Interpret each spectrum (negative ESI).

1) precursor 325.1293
169.014 10 C7H5O5-
125.025 10 C6H5O3-
124.017 11 C6H4O3-•
113.025 8 C5H5O3-
101.025 12 C4H5O3-
96.960 4
73.029 23 C3H5O2-
71.014 11 C3H3O2-
59.014 100 C2H3O2-
Assignment: C16H21O7-; most likely C16H22O7 as [M-H]-. No structure assigned. CE 27.5.

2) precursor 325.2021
325.202 100 C18H29O5- (precursor)
308.195 4
307.192 53 C18H27O4- (loss of H2O)
289.182 22 C18H25O3- (loss of 2 H2O)
213.113 55 C11H17O4-
211.134 5 C12H19O3-
209.118 9 C12H17O3-
202.117 4
201.113 87 C10H17O4-
199.098 5 C10H15O4-
197.118 5 C11H17O3-
195.102 4 C11H15O3-
171.103 18 C9H15O3-
165.092 5 C10H13O2-
155.108 5 C9H15O2-
153.093 6 C9H13O2-
151.113 5 C10H15O-
137.097 9 C9H13O-
127.113 14 C8H15O-
125.097 32 C8H13O-
123.082 5 C8H11O-
111.082 25 C7H11O-
97.066 4 C6H9O-
57.034 5 C3H5O-
Assignment: Composition C18H29O5-; not identified further. CE 27.5.

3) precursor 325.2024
325.202 51 C18H29O5- (precursor)
308.195 8
307.192 100 C18H27O4- (loss of H2O)
289.181 16 C18H25O3- (loss of 2 H2O)
238.121 7
237.150 9 C14H21O3- (loss of C4H8O2)
209.118 80 C12H17O3-
197.118 20 C11H17O3-
185.119 19 C10H17O3-
171.103 19 C9H15O3-
163.113 5 C11H15O-
153.092 16 C9H13O2-
139.077 5 C8H11O2-
127.077 18 C7H11O2-
125.097 8 C8H13O-
99.082 4 C6H11O-
97.066 5 C6H9O-
84.022 4
83.050 6 C5H7O-
71.014 5 C3H3O2-
Assignment: C18H29O5-; most likely C18H30O5 as [M-H]-. No structure assigned. CE 27.5.

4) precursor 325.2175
325.217 100 C22H29O2- (precursor)
183.012 8
164.116 5
163.113 90 C11H15O-
149.097 82 C10H13O-
Assignment: C22H29O2-; most likely C22H30O2 as [M-H]-. No structure assigned. CE 27.5.
Chance of each structure for C22H30O2 [M-H]-: Cc1cc(Cc2cc(C)cc(C(C)(C)C)c2O)c(O)c(C(C)C)c1, p=19%; Cc1cc(Cc2cccc(C(C)(C)C)c2O)c(O)c(C(C)(C)C)c1, p=5%; Cc1cc(Cc2cc(C(C)(C)C)ccc2O)c(O)c(C(C)(C)C)c1, p=4%; Cc1cc(O)c(C(C)C)cc1Cc1cc(C(C)(C)C)c(O)cc1C, p=3%; Cc1cc(C(C)(C)C)cc(Cc2cc(C(C)(C)C)ccc2O)c1O (in silico), p=3%; not listed, p=66%

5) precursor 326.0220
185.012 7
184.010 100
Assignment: Unassigned. CE 27.5.

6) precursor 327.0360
327.037 16 C13H11O10- (precursor)
205.035 8
191.020 4 C6H7O7-
175.025 100 C6H7O6-
170.013 5
169.014 5 C7H5O5-
152.918 5
125.025 10 C6H5O3-
115.004 71 C4H3O4-
113.025 5 C5H5O3-
111.009 5 C5H3O3-
99.009 6 C4H3O3-
89.024 6 C3H5O3-
87.009 41 C3H3O3-
85.030 4 C4H5O2-
72.993 5 C2HO3-
71.014 24 C3H3O2-
59.014 22 C2H3O2-
Assignment: C13H11O10-; most likely C13H12O10 as [M-H]-. No structure assigned. CE 27.5.
Chance of each structure for C13H12O10 [M-H]-: O=C1OC(C(O)CO)C(OC(=O)c2cc(O)c(O)c(O)c2)=C1O, p=13%; O=C1OC(C(O)CO)C(O)=C1OC(=O)c1cc(O)c(O)c(O)c1, p=13%; O=C1OC(C(O)COC(=O)c2cc(O)c(O)c(O)c2)C(O)=C1O, p=6%; not listed, p=68%

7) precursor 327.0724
205.036 100 C7H9O7-
169.015 4 C7H5O5-
161.046 5 C6H9O5-
143.035 15 C6H7O4-
125.025 87 C6H5O3-
121.030 13 C7H5O2-
117.020 5 C4H5O4-
113.025 10 C5H5O3-
99.009 25 C4H3O3-
85.030 4 C4H5O2-
81.035 34 C5H5O-
75.009 10 C2H3O3-
72.993 34 C2HO3-
71.014 7 C3H3O2-
Assignment: C14H15O9-; most likely C14H16O9 as [M-H]-. No structure assigned. CE 27.5.

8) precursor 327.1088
166.059 5
165.056 100 C9H9O3-
164.048 29 C9H8O3-•
150.032 75 C8H6O3-•
149.025 82 C8H5O3-
121.030 10 C7H5O2-
87.009 5 C3H3O3-
Assignment: C15H19O8-; most likely C15H20O8 as [M-H]-. No structure assigned. CE 27.5.

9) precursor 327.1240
327.125 32 C19H19O5- (precursor)
312.101 30 C18H16O5-•
165.056 6 C9H9O3-
164.048 16 C9H8O3-•
149.025 100 C8H5O3-
121.030 16 C7H5O2-
Assignment: C19H19O5-; most likely C19H20O5 as [M-H]-. No structure assigned. CE 27.5.

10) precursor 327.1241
327.124 31 C19H19O5- (precursor)
312.100 31 C18H16O5-•
165.056 5 C9H9O3-
164.048 17 C9H8O3-•
149.025 100 C8H5O3-
121.030 16 C7H5O2-
Assignment: C19H19O5-; most likely C19H20O5 as [M-H]-. No structure assigned. CE 27.5.

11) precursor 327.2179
327.218 100 C18H31O5- (precursor)
309.207 2
291.196 3 C18H27O3- (loss of 2 H2O)
239.129 2 C13H19O4- (loss of C5H12O)
230.148 1
229.145 16 C12H21O4- (loss of C6H10O)
221.119 3
211.134 24 C12H19O3-
209.118 2 C12H17O3-
193.123 2 C12H17O2-
185.118 1 C10H17O3-
183.139 5 C11H19O2-
177.128 1 C12H17O-
171.103 11 C9H15O3-
167.144 1 C11H19O-
165.129 2 C11H17O-
127.113 3 C8H15O-
125.098 1 C8H13O-
97.066 5 C6H9O-
85.030 6 C4H5O2-
83.050 1
69.035 1
57.034 2
Assignment: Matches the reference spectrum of FA 18:2;O3: C18H32O5, ion [M-H]-. The places of the oxygens and of any double bond are not determined. Compound class: fatty acid. CE 27.5.

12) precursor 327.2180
327.216 44 C18H31O5- (precursor)
291.195 48
247.207 31 C17H27O- (loss of CH4O4)
244.914 31
215.166 33 C12H23O3-
209.118 88 C12H17O3-
168.914 42
167.107 50 C10H15O2-
165.128 46 C11H17O-
162.911 25
162.840 32
155.042 20
139.113 51 C9H15O-
126.037 19
125.098 100 C8H13O-
123.081 31 C8H11O-
123.045 24 C7H7O2-
121.029 29 C7H5O2-
119.947 25
108.958 19
97.066 27 C6H9O-
83.050 26 C5H7O-
81.035 22 C5H5O-
70.956 29
61.988 42
59.014 44 C2H3O2-
Assignment: Composition C18H31O5-; not identified further. CE 27.5.

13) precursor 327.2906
327.291 96 C20H39O3- (precursor)
297.047 4
193.954 5
59.014 100 C2H3O2-
56.968 4
Assignment: C20H39O3-; most likely C20H40O3 as [M-H]-. No structure assigned. CE 27.5.
Chance of each structure for C20H40O3 [M-H]-: 3-hydroxyeicosanoate, CCCCCCCCCCCCCCCCCC(O)CC(=O)O, p=28%; not listed, p=72%

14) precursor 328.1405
314.116 9
192.079 5
179.056 8 C6H11O6-
178.064 11 C10H10O3-•
175.076 17 C11H11O2-
167.072 4 C9H11O3-
166.088 6 C9H12NO2-
164.048 8
161.061 8 C10H9O2-
160.053 26 C10H8O2-•
159.045 12 C10H7O2-
149.025 34 C8H5O3-
121.029 8 C7H5O2-
119.035 21 C4H7O4-
113.025 22 C5H5O3-
101.025 20 C4H5O3-
95.014 7 C5H3O2-
89.025 76 C3H5O3-
85.030 9 C4H5O2-
71.014 60 C3H3O2-
59.014 100 C2H3O2-
Assignment: C15H22NO7-; most likely C15H23NO7 as [M-H]-. No structure assigned. CE 27.5.

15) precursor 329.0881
329.088 12 C14H17O9- (precursor)
209.046 4 C10H9O5-
167.035 11 C8H7O4-
166.027 100 C8H6O4-•
151.004 16
135.009 6
125.025 11
107.014 18
97.030 5
79.019 7 C5H3O-
69.035 9
Assignment: Level 3: related to the [M-H]- ion of trichocarpin, O=C(OCc1ccccc1)c1cc(O)ccc1OC1OC(CO)C(O)C(O)C1O, with -C6H4 (-76.0313 Da). That gives C14H18O9 ([M-H]-). The formula is firmer than the structure. CE 27.5.

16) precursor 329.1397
329.139 100 C19H21O5- (precursor)
315.120 6
314.116 76 C18H18O5-•
300.095 5
299.093 59 C17H15O5- (loss of C2H6)
283.097 4 C17H15O4- (loss of C2H6O)
281.082 13 C17H13O4- (loss of C2H8O)
271.098 9 C16H15O4- (loss of C3H6O)
270.086 7
269.082 79 C16H13O4- (loss of C3H8O)
254.059 11 C15H10O4-•
253.087 4 C16H13O3- (loss of C3H8O2)
240.043 6
212.048 6
159.045 4 C10H7O2-
147.045 10 C9H7O2-
135.045 3 C8H7O2-
121.030 31 C7H5O2-
Assignment: C19H21O5-; most likely C19H22O5 as [M-H]-. No structure assigned. CE 27.5.
Chance of each structure for C19H22O5 [M-H]-: Fragransol B, COc1cc(C2Oc3c(OC)cc(CCO)cc3C2C)ccc1O, p=16%; not listed, p=84%

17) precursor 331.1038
169.051 10 C8H9O4-
168.043 55 C8H8O4-•
167.035 12 C8H7O4-
154.025 4
153.020 100 C7H5O4-
137.996 9
125.025 6 C6H5O3-
110.001 8
Assignment: Composition C14H19O9-; not identified further. Class: Organooxygen compounds. CE 27.5.

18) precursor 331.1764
213.150 25 C12H21O3-
195.139 4 C12H19O2-
183.139 4 C11H19O2-
73.029 4 C3H5O2-
71.014 6 C3H3O2-
59.014 100 C2H3O2-
Assignment: C16H27O7-; most likely C16H28O7 as [M-H]-. No structure assigned. CE 27.5.

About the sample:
Source given for the study: Stachyurus yunnanensis
MS platform: Q Exactive
Study: Reference metabolome of Stachyurus yunnanensis, several tissues, redundant spectra removed
